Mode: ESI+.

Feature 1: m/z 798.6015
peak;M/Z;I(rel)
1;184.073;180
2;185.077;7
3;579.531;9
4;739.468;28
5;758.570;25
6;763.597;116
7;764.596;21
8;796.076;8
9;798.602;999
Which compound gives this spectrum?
Composition C45H85NO8P+; not identified further. Retention time: 6.7 min.
Peaks:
- 184.073 = C5H15NO4P+
- 758.570 = C42H81NO8P+ (loss of C3H4)
- 798.602 = C45H85NO8P+ precursor

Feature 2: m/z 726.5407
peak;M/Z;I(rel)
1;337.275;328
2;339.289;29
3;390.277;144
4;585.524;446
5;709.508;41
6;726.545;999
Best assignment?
Composition C41H77NO7P+; not identified further. Retention time: 6.8 min.
Peaks:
- 337.275 = C21H37O3+
- 339.289 = C21H39O3+
- 390.277 = C20H41NO4P+
- 585.524 = C39H69O3+
- 726.545 = C41H77NO7P+ precursor

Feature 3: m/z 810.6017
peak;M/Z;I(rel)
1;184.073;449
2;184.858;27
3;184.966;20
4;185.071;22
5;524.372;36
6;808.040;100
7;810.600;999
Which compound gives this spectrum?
PC 38:4, C46H84NO8P, [M+H]+; phosphatidylcholine by its class-specific fragments. Retention time: 6.8 min.
Peaks:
- 184.073 = C5H15NO4P+
- 524.372 = C26H55NO7P+
- 810.600 = C46H85NO8P+ precursor

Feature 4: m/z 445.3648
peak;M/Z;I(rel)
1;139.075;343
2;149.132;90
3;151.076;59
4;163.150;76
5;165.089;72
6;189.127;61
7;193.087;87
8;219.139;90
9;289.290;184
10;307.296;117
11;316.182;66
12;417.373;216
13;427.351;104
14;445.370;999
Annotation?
Composition C29H49O3+; not identified further. Retention time: 6.9 min.
Peaks:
- 139.075 = C8H11O2+
- 149.132 = C11H17+
- 151.076 = C9H11O2+
- 193.087 = C11H13O3+
- 219.139 = C14H19O2+
- 289.290 = C21H37+
- 417.373 = C28H49O2+ (loss of CO)
- 445.370 = C29H49O3+ precursor

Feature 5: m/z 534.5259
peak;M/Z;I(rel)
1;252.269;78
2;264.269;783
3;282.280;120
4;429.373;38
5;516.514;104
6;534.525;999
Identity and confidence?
Composition C35H68NO2+; not identified further. Likely class: Sphingolipids. Retention time: 7.1 min.
Peaks:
- 252.269 = C17H34N+
- 264.269 = C18H34N+
- 282.280 = C18H36NO+
- 516.514 = C35H66NO+ (loss of H2O)
- 534.525 = C35H68NO2+ precursor

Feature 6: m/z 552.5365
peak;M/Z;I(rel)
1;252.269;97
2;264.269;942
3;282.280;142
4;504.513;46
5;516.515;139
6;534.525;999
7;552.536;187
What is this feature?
Head-group and chain ions give ceramide: Cer 18:1;O2/17:0, C35H69NO3, [M+H]+. Retention time: 7.1 min.
Peaks:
- 252.269 = C17H34N+
- 264.269 = C18H34N+
- 282.280 = C18H36NO+
- 504.513 = C34H66NO+ (loss of CH4O2)
- 516.515 = C35H66NO+ (loss of 2 H2O)
- 534.525 = C35H68NO2+ (loss of H2O)
- 552.536 = C35H70NO3+ precursor

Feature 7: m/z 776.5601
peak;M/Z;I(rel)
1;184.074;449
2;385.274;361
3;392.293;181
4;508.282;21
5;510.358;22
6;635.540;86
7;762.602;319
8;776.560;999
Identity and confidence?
Composition C45H79NO7P+; not identified further. Retention time: 7.1 min.
Peaks:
- 184.074 = C5H15NO4P+
- 392.293 = C20H43NO4P+
- 508.282 = C27H43NO6P+
- 776.560 = C45H79NO7P+ precursor

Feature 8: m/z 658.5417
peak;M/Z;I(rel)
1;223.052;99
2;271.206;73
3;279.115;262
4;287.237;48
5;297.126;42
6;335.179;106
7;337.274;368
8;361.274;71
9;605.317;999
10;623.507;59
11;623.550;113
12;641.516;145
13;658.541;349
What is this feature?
Lipid: DG 18:2_20:4 (C41H68O5, [M+NH4]+). Retention time: 7.2 min.
Peaks:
- 271.206 = C19H27O+
- 287.237 = C20H31O+
- 337.274 = C21H37O3+
- 361.274 = C23H37O3+
- 623.507 = C41H67O4+ (loss of H2O + NH3)
- 641.516 = C41H69O5+ (loss of NH3)
- 658.541 = C41H72NO5+ precursor

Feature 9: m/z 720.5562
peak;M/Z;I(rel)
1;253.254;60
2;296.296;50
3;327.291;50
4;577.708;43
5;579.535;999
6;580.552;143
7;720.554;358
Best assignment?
Fragments are those of a phosphatidylethanolamine. Mass fits PE 34:0, C39H78NO8P, as [M+H]+. Retention time: 7.2 min.
Peaks:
- 253.254 = C17H33O+
- 296.296 = C19H38NO+
- 327.291 = C20H39O3+
- 579.535 = C37H71O4+
- 720.554 = C39H79NO8P+ precursor

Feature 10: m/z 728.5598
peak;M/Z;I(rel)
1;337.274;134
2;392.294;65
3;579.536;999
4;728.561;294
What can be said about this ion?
Composition C41H79NO7P+; not identified further. Likely class: Glycerophospholipids. Retention time: 7.2 min.
Peaks:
- 337.274 = C21H37O3+
- 579.536 = C37H71O4+
- 728.561 = C41H79NO7P+ precursor

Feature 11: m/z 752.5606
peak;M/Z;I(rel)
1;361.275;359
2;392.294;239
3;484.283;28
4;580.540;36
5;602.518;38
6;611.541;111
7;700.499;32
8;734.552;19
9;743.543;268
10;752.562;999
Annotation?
Composition C43H79NO7P+; not identified further. Retention time: 7.3 min.
Peaks:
- 361.275 = C23H37O3+
- 484.283 = C25H43NO6P+
- 602.518 = C38H68NO4+
- 611.541 = C41H71O3+
- 734.552 = C43H77NO6P+ (loss of H2O)
- 752.562 = C43H79NO7P+ precursor

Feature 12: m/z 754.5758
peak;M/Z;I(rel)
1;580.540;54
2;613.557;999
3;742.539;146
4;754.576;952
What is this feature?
Composition C43H81NO7P+; not identified further. Likely class: Glycerophospholipids. Retention time: 7.3 min.
Peaks:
- 613.557 = C41H73O3+
- 754.576 = C43H81NO7P+ precursor

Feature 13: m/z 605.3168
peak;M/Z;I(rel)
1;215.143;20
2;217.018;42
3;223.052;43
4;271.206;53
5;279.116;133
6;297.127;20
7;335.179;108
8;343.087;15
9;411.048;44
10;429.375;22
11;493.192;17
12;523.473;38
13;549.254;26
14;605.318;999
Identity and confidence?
Level 3: C33H50O6P2 | [M+H]+ | Bis (2,4-di-tert-butylphenyl) pentaerythritol diphosphite or isomer | CC(C)(C)c1ccc(OP2OCC3(CO2)COP(Oc2ccc(C(C)(C)C)cc2C(C)(C)C)OC3)c(C(C)(C)C)c1. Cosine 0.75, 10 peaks. Retention time: 7.4 min.
Peaks:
- 215.143 = C15H19O+
- 223.052 = C11H12O3P+
- 271.206 = C19H27O+
- 279.116 = C15H20O3P+
- 335.179 = C19H28O3P+
- 605.318 = C33H51O6P2+ precursor

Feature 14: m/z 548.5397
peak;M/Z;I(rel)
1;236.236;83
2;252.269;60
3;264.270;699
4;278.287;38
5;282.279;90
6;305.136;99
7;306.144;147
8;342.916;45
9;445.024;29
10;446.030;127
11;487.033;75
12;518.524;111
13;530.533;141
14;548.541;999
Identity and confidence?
Fragments are those of a ceramide. Mass fits Cer 18:1;O2/18:0, C36H71NO3, as [M+H-H2O]+. Retention time: 7.4 min.
Peaks:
- 252.269 = C17H34N+
- 264.270 = C18H34N+
- 282.279 = C18H36NO+
- 530.533 = C36H68NO+ (loss of H2O)
- 548.541 = C36H70NO2+ precursor

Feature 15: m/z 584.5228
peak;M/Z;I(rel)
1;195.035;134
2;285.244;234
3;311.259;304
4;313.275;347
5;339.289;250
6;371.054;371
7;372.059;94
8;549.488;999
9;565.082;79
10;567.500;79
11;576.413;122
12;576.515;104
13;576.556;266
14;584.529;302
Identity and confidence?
Fragments are those of a diacylglycerol. Mass fits DG 32:1, C35H66O5, as [M+NH4]+. Retention time: 7.5 min.
Peaks:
- 285.244 = C17H33O3+
- 311.259 = C19H35O3+
- 313.275 = C19H37O3+
- 339.289 = C21H39O3+
- 549.488 = C35H65O4+ (loss of H2O + NH3)
- 567.500 = C35H67O5+ (loss of NH3)
- 584.529 = C35H70NO5+ precursor

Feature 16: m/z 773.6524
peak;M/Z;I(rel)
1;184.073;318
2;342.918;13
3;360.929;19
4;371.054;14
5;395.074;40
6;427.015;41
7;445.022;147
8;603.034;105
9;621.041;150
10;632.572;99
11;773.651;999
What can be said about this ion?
sphingomyelin; SM 39:1;O2; C44H89N2O6P; [M+H]+. Retention time: 7.5 min.
Peaks:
- 184.073 = C5H15NO4P+
- 773.651 = C44H90N2O6P+ precursor

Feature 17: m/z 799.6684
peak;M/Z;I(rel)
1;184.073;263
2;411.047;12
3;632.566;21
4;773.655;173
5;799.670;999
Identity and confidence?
Level 3: SM 41:2;O2 | C46H91N2O6P | [M+H]+. Retention time: 7.5 min.
Peaks:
- 184.073 = C5H15NO4P+
- 773.655 = C44H90N2O6P+ (loss of C2H2)
- 799.670 = C46H92N2O6P+ precursor

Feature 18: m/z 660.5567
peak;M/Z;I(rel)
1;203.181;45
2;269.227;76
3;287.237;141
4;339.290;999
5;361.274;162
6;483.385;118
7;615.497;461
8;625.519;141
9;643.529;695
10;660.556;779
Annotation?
Fragments are those of a diacylglycerol. Mass fits DG 18:1_20:4, C41H70O5, as [M+NH4]+. Retention time: 7.6 min.
Peaks:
- 203.181 = C15H23+
- 269.227 = C20H29+
- 287.237 = C20H31O+
- 339.290 = C21H39O3+
- 361.274 = C23H37O3+
- 615.497 = C39H67O5+ (loss of C2H7N)
- 625.519 = C41H69O4+ (loss of H2O + NH3)
- 643.529 = C41H71O5+ (loss of NH3)
- 660.556 = C41H74NO5+ precursor

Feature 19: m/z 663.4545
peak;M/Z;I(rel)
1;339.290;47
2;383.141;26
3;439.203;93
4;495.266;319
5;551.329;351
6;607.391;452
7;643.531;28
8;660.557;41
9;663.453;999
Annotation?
Level 2: Tris(2,4-di-tert-butylphenyl)phosphate | C42H63O4P | [M+H]+ | O=P(Oc1ccc(C(C)(C)C)cc1C(C)(C)C)(Oc1ccc(C(C)(C)C)cc1C(C)(C)C)Oc1ccc(C(C)(C)C)cc1C(C)(C)C. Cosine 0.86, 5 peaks. Retention time: 7.6 min.
Peaks:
- 383.141 = C22H24O4P+
- 439.203 = C26H32O4P+
- 495.266 = C30H40O4P+
- 551.329 = C34H48O4P+
- 607.391 = C38H56O4P+ (loss of C4H8)
- 663.453 = C42H64O4P+ precursor

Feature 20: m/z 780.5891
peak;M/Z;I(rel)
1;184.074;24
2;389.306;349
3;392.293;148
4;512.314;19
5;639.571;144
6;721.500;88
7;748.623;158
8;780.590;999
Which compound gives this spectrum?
Composition C45H83NO7P+; not identified further. Likely class: Glycerophospholipids. Retention time: 7.6 min.
Peaks:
- 184.074 = C5H15NO4P+
- 389.306 = C25H41O3+
- 512.314 = C27H47NO6P+
- 639.571 = C43H75O3+
- 780.590 = C45H83NO7P+ precursor

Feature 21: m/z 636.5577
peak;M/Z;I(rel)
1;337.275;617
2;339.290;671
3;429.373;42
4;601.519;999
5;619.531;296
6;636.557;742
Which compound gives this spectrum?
Level 3: DG 18:1_18:2 | C39H70O5 | [M+NH4]+. Retention time: 7.6 min.
Peaks:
- 337.275 = C21H37O3+
- 339.290 = C21H39O3+
- 601.519 = C39H69O4+ (loss of H2O + NH3)
- 619.531 = C39H71O5+ (loss of NH3)
- 636.557 = C39H74NO5+ precursor

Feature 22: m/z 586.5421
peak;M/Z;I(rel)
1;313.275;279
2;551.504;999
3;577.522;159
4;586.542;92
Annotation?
Head-group and chain ions give diacylglycerol: DG 16:0_16:0, C35H68O5, [M+NH4]+. Branching and the place of the chain on the backbone are not determined. Retention time: 7.9 min.
Peaks:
- 313.275 = C19H37O3+
- 551.504 = C35H67O4+ (loss of H2O + NH3)
- 586.542 = C35H72NO5+ precursor

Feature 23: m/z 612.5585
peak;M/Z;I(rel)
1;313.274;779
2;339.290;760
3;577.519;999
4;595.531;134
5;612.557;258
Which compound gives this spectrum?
[M+NH4]+ of DG 16:0_18:1, C37H70O5 (rule-based lipid annotation). Retention time: 7.9 min.
Peaks:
- 313.274 = C19H37O3+
- 339.290 = C21H39O3+
- 577.519 = C37H69O4+ (loss of H2O + NH3)
- 595.531 = C37H71O5+ (loss of NH3)
- 612.557 = C37H74NO5+ precursor

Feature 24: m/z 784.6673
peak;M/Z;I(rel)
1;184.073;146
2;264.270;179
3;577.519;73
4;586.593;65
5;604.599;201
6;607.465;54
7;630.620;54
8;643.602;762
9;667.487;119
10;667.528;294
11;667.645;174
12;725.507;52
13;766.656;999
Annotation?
[M+H]+ of HexCer 40:1;O2, C46H89NO8. Retention time: 7.9 min.
Peaks:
- 184.073 = C9H12O4+•
- 264.270 = C18H34N+
- 577.519 = C37H69O4+
- 586.593 = C40H76NO+
- 604.599 = C44H76+•
- 630.620 = C42H80NO2+
- 643.602 = C43H79O3+
- 766.656 = C46H88NO7+ (loss of H2O)

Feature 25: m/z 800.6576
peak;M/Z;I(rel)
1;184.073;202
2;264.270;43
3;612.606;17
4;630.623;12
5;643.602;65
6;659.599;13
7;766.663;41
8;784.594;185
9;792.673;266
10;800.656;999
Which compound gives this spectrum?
Lipid: PC O-38:2 (C46H90NO7P, [M+H]+). Retention time: 7.9 min.
Peaks:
- 184.073 = C5H15NO4P+
- 264.270 = C18H34N+
- 630.623 = C42H80NO2+
- 643.602 = C43H79O3+
- 659.599 = C43H79O4+
- 800.656 = C46H91NO7P+ precursor

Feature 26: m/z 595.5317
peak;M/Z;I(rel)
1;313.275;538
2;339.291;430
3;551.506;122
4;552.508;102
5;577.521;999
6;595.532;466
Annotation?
Tentative composition C37H71O5+. Retention time: 7.9 min.
Peaks:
- 313.275 = C19H37O3+
- 339.291 = C21H39O3+
- 551.506 = C35H67O4+ (loss of C2H4O)
- 577.521 = C37H69O4+ (loss of H2O)
- 595.532 = C37H71O5+ precursor

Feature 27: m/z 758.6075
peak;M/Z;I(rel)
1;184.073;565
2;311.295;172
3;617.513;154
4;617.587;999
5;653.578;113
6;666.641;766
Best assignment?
Composition C43H85NO7P+; not identified further. Retention time: 8.0 min.
Peaks:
- 184.073 = C5H15NO4P+
- 311.295 = C20H39O2+
- 617.587 = C41H77O3+
- 653.578 = C43H75NO3+•
- 666.641 = C42H84NO4+ (loss of CHO3P)

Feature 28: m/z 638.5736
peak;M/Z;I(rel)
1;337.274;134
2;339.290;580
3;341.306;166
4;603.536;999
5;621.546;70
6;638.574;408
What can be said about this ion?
[M+NH4]+ of DG 18:1_18:1, C39H72O5 (rule-based lipid annotation). Retention time: 8.1 min.
Peaks:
- 337.274 = C21H37O3+
- 339.290 = C21H39O3+
- 341.306 = C21H41O3+
- 603.536 = C39H71O4+ (loss of H2O + NH3)
- 621.546 = C39H73O5+ (loss of NH3)
- 638.574 = C39H76NO5+ precursor

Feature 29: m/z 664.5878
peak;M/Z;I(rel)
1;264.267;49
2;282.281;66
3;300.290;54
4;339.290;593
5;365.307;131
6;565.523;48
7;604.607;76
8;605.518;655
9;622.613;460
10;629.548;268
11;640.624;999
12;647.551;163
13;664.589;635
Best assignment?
Fragments are those of a diacylglycerol. Mass fits DG 18:1_20:2, C41H74O5, as [M+NH4]+. Retention time: 8.2 min.
Peaks:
- 282.281 = C18H36NO+
- 300.290 = C18H38NO2+
- 339.290 = C21H39O3+
- 365.307 = C23H41O3+
- 605.518 = C38H69O5+ (loss of C3H9N)
- 664.589 = C41H78NO5+ precursor

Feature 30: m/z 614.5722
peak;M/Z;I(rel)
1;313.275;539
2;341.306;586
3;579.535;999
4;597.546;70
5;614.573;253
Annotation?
Fragments are those of a diacylglycerol. Mass fits DG 16:0_18:0, C37H72O5, as [M+NH4]+. Retention time: 8.3 min.
Peaks:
- 313.275 = C19H37O3+
- 341.306 = C21H41O3+
- 579.535 = C37H71O4+ (loss of H2O + NH3)
- 597.546 = C37H73O5+ (loss of NH3)
- 614.573 = C37H76NO5+ precursor

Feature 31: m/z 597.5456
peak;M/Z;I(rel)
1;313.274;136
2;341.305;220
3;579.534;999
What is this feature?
Ion C37H73O5+, likely [M+H]+ of C37H72O5; structure open. Retention time: 8.3 min.
Peaks:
- 313.274 = C19H37O3+
- 341.305 = C21H41O3+
- 579.534 = C37H71O4+ (loss of H2O)

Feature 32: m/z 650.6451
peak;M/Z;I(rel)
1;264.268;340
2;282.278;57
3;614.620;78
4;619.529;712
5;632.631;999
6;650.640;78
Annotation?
[M+H]+ of Cer 18:1;O2/24:0, C42H83NO3 (rule-based lipid annotation). Retention time: 8.4 min.
Peaks:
- 264.268 = C18H34N+
- 282.278 = C18H36NO+
- 650.640 = C42H84NO3+ precursor

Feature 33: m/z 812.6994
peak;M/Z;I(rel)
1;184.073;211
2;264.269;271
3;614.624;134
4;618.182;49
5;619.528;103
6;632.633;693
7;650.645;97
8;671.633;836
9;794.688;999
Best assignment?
Ion C48H94NO8+, likely [M+H]+ of C48H93NO8; structure open. Retention time: 8.4 min.
Peaks:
- 184.073 = C9H12O4+•
- 264.269 = C18H34N+
- 614.624 = C42H80NO+
- 632.633 = C42H82NO2+
- 650.645 = C42H84NO3+
- 671.633 = C45H83O3+
- 794.688 = C48H92NO7+ (loss of H2O)

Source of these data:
Organism: Mus musculus
Material: plasma
Method: QTOF positive mode
Treatment: Mediterranean diet (maternal)
Time: 10.4 months of age
Project: Metabolomics Workbench ST000779 - GNPS - Lipidomics pilot project for mice exposure to bisphenol A and high fat diets
Keywords: Metabolomics Workbench, ST000779, MS analysis
